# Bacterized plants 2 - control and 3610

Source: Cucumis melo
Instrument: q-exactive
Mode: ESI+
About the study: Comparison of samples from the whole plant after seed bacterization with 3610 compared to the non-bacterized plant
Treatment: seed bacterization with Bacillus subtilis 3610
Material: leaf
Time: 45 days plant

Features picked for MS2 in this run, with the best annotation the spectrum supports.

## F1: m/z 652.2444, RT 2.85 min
strong (>30%): 173.0964 [C12H13O+] 187.1119 [C13H15O+] 215.1070 [C14H15O2+] 233.1175 [C14H17O3+]
medium (5-30%): 105.0700 [C8H9+] 121.0647 [C8H9O+] 133.0649 [C9H9O+] 145.1014 [C11H13+] 159.1165 [C12H15+] 197.0957 [C14H13O+] 205.1226 [C13H17O2+] 337.1281 [C17H21O7+] 355.1386 [C17H23O8+]
weak (<5%): 97.0649 [C6H9O+] 143.0700 159.0804 171.1163 534.5405
What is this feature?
C27H42NO17+; most likely C27H38O17 as [M+NH4]+. No structure assigned. Confidence 0.80.

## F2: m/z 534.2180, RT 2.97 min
strong (>30%): 121.0652 [C8H9O+] 173.0961 [C12H13O+] 187.1119 [C13H15O+] 215.1069 [C14H15O2+] 233.1171 [C14H17O3+]
medium (5-30%): 85.0284 [C4H5O2+] 105.0698 [C8H9+] 125.0596 [C7H9O2+] 127.0392 [C6H7O3+] 133.0647 [C9H9O+] 139.0389 [C7H7O3+] 145.1010 [C11H13+] 159.0807 [C11H11O+] 159.1173 [C12H15+] 197.0963 [C14H13O+] 205.1223 [C13H17O2+] 337.1305 [C20H19NO4+•] 499.1808 [C23H31O12+ (loss of H2O + NH3)]
What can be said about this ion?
C23H36NO13+; most likely C23H32O13 as [M+NH4]+. No structure assigned. Confidence 0.99.

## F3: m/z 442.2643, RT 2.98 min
strong (>30%): 85.0286 [C4H5O2+] 97.0285 [C5H5O2+] 115.0389 [C5H7O3+] 127.0391 [C6H7O3+] 133.0497 [C5H9O4+] 145.0495 [C6H9O4+]
medium (5-30%): 109.0289 [C6H5O2+] 163.0602 [C6H11O5+] 241.0713 [C11H13O6+] 259.0811
weak (<5%): 81.0336 99.0441 [C5H7O2+] 223.0606 [C11H11O5+]
What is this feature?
[M+NH4]+ of 2-octoxy-6-[[(2S,3R,4S,5R)-3,4,5-trihydroxyoxan-2-yl]oxymethyl]oxane-3,4,5-triol (C19H36O10); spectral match. CCCCCCCCOC1OC(COC2OCC(O)C(O)C2O)C(O)C(O)C1O No standard was run, so an isomer is possible.

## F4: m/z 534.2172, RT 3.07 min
strong (>30%): 145.1012 [C11H13+] 173.0960 [C12H13O+] 187.1121 [C13H15O+] 205.1224 [C13H17O2+] 215.1071 [C14H15O2+] 233.1178 [C14H17O3+]
medium (5-30%): 105.0700 [C8H9+] 133.0652 [C9H9O+] 159.1174 [C12H15+] 161.0968 [C11H13O+] 355.1416 459.7576
weak (<5%): 100.8585 136.0627 179.0827 222.0375
Best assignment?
C23H36NO13+; most likely C23H32O13 as [M+NH4]+. No structure assigned. Confidence 0.96.

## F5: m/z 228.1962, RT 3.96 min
strong (>30%): 81.0701 [C6H9+ (loss of C7H17NO2)] 83.0857 [C6H11+ (loss of C7H15NO2)] 95.0856 [C7H11+ (loss of C6H15NO2)] 109.1012 [C8H13+ (loss of C5H13NO2)] 175.1484 [C13H19+ (loss of 2 H2O + NH3)] 193.1587 [C13H21O+ (loss of H2O + NH3)]
medium (5-30%): 93.0701 [C7H9+ (loss of C6H17NO2)] 97.1011 [C7H13+ (loss of C6H13NO2)] 111.0805 [C7H11O+ (loss of C6H15NO)] 119.0855 [C9H11+ (loss of C4H15NO2)] 121.1011 [C9H13+ (loss of C4H13NO2)] 123.1167 [C9H15+ (loss of C4H11NO2)] 133.1011 [C10H13+ (loss of C3H13NO2)] 137.0965 147.1167 [C11H15+ (loss of C2H11NO2)] 151.1486 [C11H19+ (loss of C2H7NO2)] 211.1692 [C13H23O2+ (loss of NH3)] 228.1967 [C13H26NO2+ precursor]
What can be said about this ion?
The ion is C13H26NO2+. Confidence 1.00.

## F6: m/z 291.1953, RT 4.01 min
strong (>30%): 111.0805 [C7H11O+ (loss of C11H16O2)] 151.0756 [C9H11O2+ (loss of C9H16O)] 189.1277 [C13H17O+ (loss of C5H10O2)] 207.1381 [C13H19O2+ (loss of C5H8O)] 233.1542 [C15H21O2+ (loss of C3H6O)] 291.1953 [C18H27O3+ precursor]
medium (5-30%): 95.0855 [C7H11+ (loss of C11H16O3)] 107.0493 [C7H7O+ (loss of C11H20O2)] 107.0859 [C8H11+ (loss of C10H16O3)] 119.0853 [C9H11+ (loss of C9H16O3)] 123.0807 [C8H11O+ (loss of C10H16O2)] 133.1016 [C10H13+ (loss of C8H14O3)] 145.1015 [C11H13+ (loss of C7H14O3)] 159.1171 [C12H15+ (loss of C6H12O3)] 173.1329 [C13H17+ (loss of C5H10O3)] 191.1433 [C13H19O+ (loss of C5H8O2)] 197.1172 [C11H17O3+ (loss of C7H10)] 273.1847 [C18H25O2+ (loss of H2O)]
Which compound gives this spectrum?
The ion is C18H27O3+. Confidence 0.99.

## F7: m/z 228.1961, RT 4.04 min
strong (>30%): 81.0701 [C6H9+ (loss of C7H17NO2)] 83.0857 [C6H11+ (loss of C7H15NO2)] 95.0855 [C7H11+ (loss of C6H15NO2)] 109.1012 [C8H13+ (loss of C5H13NO2)] 175.1482 [C13H19+ (loss of 2 H2O + NH3)]
medium (5-30%): 93.0699 [C7H9+ (loss of C6H17NO2)] 97.0648 [C6H9O+ (loss of C7H17NO)] 97.1012 [C7H13+ (loss of C6H13NO2)] 107.0855 [C8H11+ (loss of C5H15NO2)] 111.0805 [C7H11O+ (loss of C6H15NO)] 119.0855 [C9H11+ (loss of C4H15NO2)] 123.1168 [C9H15+ (loss of C4H11NO2)] 133.1012 [C10H13+ (loss of C3H13NO2)] 137.0963 147.1168 [C11H15+ (loss of C2H11NO2)] 151.1481 [C11H19+ (loss of C2H7NO2)] 193.1587 [C13H21O+ (loss of H2O + NH3)] 228.1963 [C13H26NO2+ precursor]
Annotation?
The ion is C13H26NO2+. Confidence 1.00.

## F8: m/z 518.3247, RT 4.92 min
strong (>30%): 104.1069 [C5H14NO+] 184.0733 [C5H15NO4P+]
medium (5-30%): 86.0964 [C5H12N+] 124.9997 [C2H6O4P+] 500.3143 [C26H47NO6P+ (loss of H2O)] 518.3274 [C26H49NO7P+ precursor]
weak (<5%): 280.6940
Best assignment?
Fragments are those of a lysophosphatidylcholine. Mass fits LPC 18:3, C26H48NO7P, as [M+H]+. The chain is known only by its carbons and double bonds.

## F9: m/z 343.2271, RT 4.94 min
strong (>30%): 93.0699 [C7H9+] 95.0491 [C6H7O+] 95.0855 [C7H11+] 105.0699 [C8H9+] 107.0854 [C8H11+] 145.1011 [C11H13+ (loss of C11H18O3)] 151.0753 [C9H11O2+ (loss of C13H20O)] 163.1115 [C11H15O+ (loss of C11H16O2)] 343.2269 [C22H31O3+ precursor]
medium (5-30%): 81.0699 [C6H9+] 97.0647 [C6H9O+] 117.0696 [C9H9+] 119.0857 [C9H11+] 123.0806 [C8H11O+] 133.1009 [C10H13+] 135.0805 [C9H11O+] 165.0911 [C10H13O2+ (loss of C12H18O)] 221.1537 [C14H21O2+ (loss of C8H10O)]
Which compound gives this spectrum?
The ion is C22H31O3+. Confidence 1.00.

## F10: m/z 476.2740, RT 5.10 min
strong (>30%): 433.2323 [C19H39NaO7P+ (loss of C2H5N)]
medium (5-30%): 120.9661 195.0028 [C3H9NaO6P+] 313.2732 [C19H37O3+ (loss of C2H7NNaO4P)] 415.2211 [C19H37NaO6P+ (loss of C2H7NO)] 476.2732 [C21H44NNaO7P+ precursor]
weak (<5%): 145.9977 [C2H6NNaO3P+]
Identity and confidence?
[M+Na]+ of LPE 16:0, C21H44NO7P; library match, given at the level the spectrum supports. The spectrum gives chain length, not branching or attachment site.

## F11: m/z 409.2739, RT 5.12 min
strong (>30%): 79.0546 [C6H7+] 81.0700 [C6H9+] 91.0543 [C7H7+] 93.0700 [C7H9+] 95.0492 [C6H7O+] 105.0698 [C8H9+] 107.0854 [C8H11+] 119.0855 [C9H11+] 121.1012 [C9H13+] 131.0855 [C10H11+] 133.1009 [C10H13+] 143.0854 [C11H11+] 145.1009 [C11H13+] 157.1014 [C12H13+] 159.1168 [C12H15+] 167.1064 [C10H15O2+] 169.1019 [C13H13+] 171.1171 [C13H15+]
What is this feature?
The ion is C27H37O3+. Confidence 0.97.

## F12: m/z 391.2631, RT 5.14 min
strong (>30%): 81.0700 [C6H9+] 93.0698 [C7H9+] 95.0492 [C6H7O+] 105.0699 [C8H9+] 107.0855 [C8H11+] 119.0855 [C9H11+] 121.1012 [C9H13+] 131.0854 [C10H11+] 143.0854 [C11H11+] 145.1010 [C11H13+] 157.1012 [C12H13+] 159.1172 [C12H15+] 169.1012 [C13H13+] 171.1169 [C13H15+] 183.1167 [C14H15+] 195.1166 [C15H15+ (loss of C12H20O2)] 209.1322 [C16H17+ (loss of C11H18O2)] 391.2625 [C27H35O2+ precursor]
Which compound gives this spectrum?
Ion formula probably C27H35O2+. Confidence 0.81.

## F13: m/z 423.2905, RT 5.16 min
strong (>30%): 81.0700 [C6H9+] 93.0697 [C7H9+] 105.0699 [C8H9+] 107.0857 [C8H11+] 111.0803 [C7H11O+] 119.0855 [C9H11+] 121.1012 [C9H13+] 131.0856 [C10H11+] 135.0805 [C9H11O+] 142.0776 [C11H10+•] 143.0852 [C11H11+] 145.1010 [C11H13+] 157.1012 [C12H13+] 159.0804 [C11H11O+] 167.1062 [C10H15O2+] 169.1012 [C13H13+] 175.1119 [C12H15O+] 209.1325 [C16H17+]
Identity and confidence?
C28H39O3+; most likely C28H38O3 as [M+H]+. No structure assigned. Confidence 0.74.

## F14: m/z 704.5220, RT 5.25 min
strong (>30%): 575.5029 [C37H67O4+ (loss of CH8NO4P)]
medium (5-30%): 81.0700 [C6H9+] 83.0856 [C6H11+] 95.0856 [C7H11+] 109.1012 [C8H13+] 169.0260 [C4H10O5P+]
weak (<5%): 79.0542 85.1012 [C6H13+] 93.0700 97.1013 121.1010 123.1170 147.1167 184.0736 239.2372 563.4987 654.2666
What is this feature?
The ion is C38H75NO8P+. Confidence 1.00.

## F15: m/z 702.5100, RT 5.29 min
strong (>30%): 184.0734 [C5H15NO4P+]
medium (5-30%): 86.0965 [C5H12N+] 125.0000 [C2H6O4P+] 573.4876 [C37H65O4+ (loss of CH8NO4P)]
weak (<5%): 81.0700 95.0855 227.2004
Best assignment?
PC 30:2, C38H72NO8P, [M+H]+; phosphatidylcholine by its class-specific fragments. Sum composition; the individual chains are not resolved.

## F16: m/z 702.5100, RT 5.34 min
strong (>30%): 184.0734 [C5H15NO4P+] 573.4884 [C37H65O4+ (loss of CH8NO4P)]
medium (5-30%): 79.0545 [C6H7+] 81.0701 [C6H9+] 83.0857 [C6H11+] 85.1012 [C6H13+] 86.0966 91.0542 [C7H7+] 93.0699 [C7H9+] 95.0856 [C7H11+] 107.0854 [C8H11+] 109.1012 [C8H13+] 121.1014 [C9H13+] 135.1167 [C10H15+] 169.0260 [C4H10O5P+] 547.4698 [C35H63O4+ (loss of C3H10NO4P)]
weak (<5%): 97.1015 [C7H13+] 133.1013
What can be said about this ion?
The ion is C38H73NO8P+. Confidence 0.99.

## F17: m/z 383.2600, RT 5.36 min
strong (>30%): 93.0702 [C7H9+] 95.0854 [C7H11+] 105.0699 [C8H9+] 107.0856 [C8H11+] 109.1012 [C8H13+] 119.0858 [C9H11+] 121.1009 [C9H13+] 145.1012 [C11H13+] 157.1015 [C12H13+] 165.0912 [C10H13O2+] 203.1436 [C14H19O+ (loss of C11H16O2)] 221.1539 [C14H21O2+ (loss of C11H14O)] 383.2581 [C25H35O3+ precursor]
medium (5-30%): 131.0857 [C10H11+] 133.0647 [C9H9O+] 147.0805 [C10H11O+] 151.0751 [C9H11O2+] 185.1325 [C14H17+ (loss of C11H18O3)]
What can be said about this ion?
C25H35O3+; most likely C25H34O3 as [M+H]+. No structure assigned. Confidence 0.72.
Possible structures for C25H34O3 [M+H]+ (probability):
  5,6-epoxy-3-hydroxy-5,6-dihydro-12'-apo-beta-caroten-12'-al, CC(C=O)=CC=CC=C(C)C=CC=C(C)C=CC12OC1(C)CC(O)CC2(C)C: 0.25
  CC(C=O)=CC=CC=C(C)C=CC=C(C)C=C=C1C(C)(C)CC(O)CC1(C)O: 0.04
  CC(C=CC=C(C)C=CC1=C(C)C(=O)C(O)CC1(C)C)=CC=CC=C(C)CO (in silico): 0.03
  something else: 0.68

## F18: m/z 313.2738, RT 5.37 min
strong (>30%): 313.2732 [C19H37O3+ precursor]
medium (5-30%): 81.0701 [C6H9+] 83.0856 [C6H11+] 85.1013 [C6H13+] 95.0856 [C7H11+] 97.1011 [C7H13+] 109.1011 [C8H13+]
weak (<5%): 91.0541 [C7H7+] 105.0698 [C8H9+] 114.0374 123.1167 [C9H15+ (loss of C10H22O3)] 133.1013 [C10H13+ (loss of C9H24O3)] 151.1478 [C11H19+ (loss of C8H18O3)] 171.8626 257.2474 [C16H33O2+ (loss of C3H4O)] 271.2639 [C17H35O2+ (loss of C2H2O)]
Annotation?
The ion is C19H37O3+. Confidence 1.00.

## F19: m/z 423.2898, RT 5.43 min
strong (>30%): 105.0699 [C8H9+] 119.0857 [C9H11+] 137.0963 [C9H13O+] 157.1014 [C12H13+] 165.0913 [C10H13O2+] 203.1433 [C14H19O+] 221.1538 [C14H21O2+]
medium (5-30%): 81.0700 [C6H9+] 93.0699 [C7H9+] 107.0855 [C8H11+] 111.0803 [C7H11O+] 123.0805 [C8H11O+] 133.1012 [C10H13+] 135.0804 [C9H11O+] 145.1013 [C11H13+] 147.0807 [C10H11O+] 169.1005 [C13H13+] 183.1170 [C14H15+]
What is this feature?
The ion is C28H39O3+. Confidence 0.93.

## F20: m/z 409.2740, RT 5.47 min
strong (>30%): 93.0700 [C7H9+] 105.0699 [C8H9+] 109.1012 [C8H13+] 145.1014 [C11H13+] 165.0908 [C10H13O2+] 221.1532 [C14H21O2+ (loss of C13H16O)]
medium (5-30%): 81.0700 [C6H9+] 95.0491 [C6H7O+] 95.0855 [C7H11+] 107.0857 [C8H11+] 119.0857 [C9H11+] 121.1012 [C9H13+] 131.0853 [C10H11+] 157.1015 [C12H13+] 159.1169 [C12H15+] 171.1169 [C13H15+] 203.1429 [C14H19O+] 409.2737 [C27H37O3+ precursor]
What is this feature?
The ion is C27H37O3+. Confidence 0.99.
